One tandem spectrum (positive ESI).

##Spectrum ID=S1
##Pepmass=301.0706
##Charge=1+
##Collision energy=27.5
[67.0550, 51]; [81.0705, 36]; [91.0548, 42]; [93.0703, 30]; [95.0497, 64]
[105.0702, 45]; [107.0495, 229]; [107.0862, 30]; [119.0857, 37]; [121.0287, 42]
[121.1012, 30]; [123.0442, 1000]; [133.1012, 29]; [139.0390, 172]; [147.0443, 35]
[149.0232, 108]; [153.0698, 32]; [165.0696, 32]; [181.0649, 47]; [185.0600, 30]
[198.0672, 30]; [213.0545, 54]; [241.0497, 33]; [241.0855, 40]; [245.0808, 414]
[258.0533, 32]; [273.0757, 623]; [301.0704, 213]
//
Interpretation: Composition C16H13O6+; not identified further.
Peak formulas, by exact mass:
  301.0704 C16H13O6+ (precursor)
  273.0757 C15H13O5+ loss of CO
  245.0808 C14H13O4+ loss of C2O2
  213.0545 C13H9O3+ loss of C3H4O3
  181.0649 C13H9O+ loss of C3H4O5
  149.0232 C8H5O3+ loss of C8H8O3
  139.0390 C7H7O3+ loss of C9H6O3
  123.0442 C7H7O2+ loss of C9H6O4
  121.0287 C7H5O2+ loss of C9H8O4
  107.0495 C7H7O+ loss of C9H6O5
  105.0702 C8H9+ loss of C8H4O6
  95.0497 C6H7O+
  91.0548 C7H7+
  67.0550 C5H7+

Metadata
Organism listed for the study: Lespedeza thunbergii subsp. Formosa
Instrument: Q Exactive
Project: Reference metabolome of Lespedeza thunbergii subsp. Formosa, several tissues, redundant spectra removed
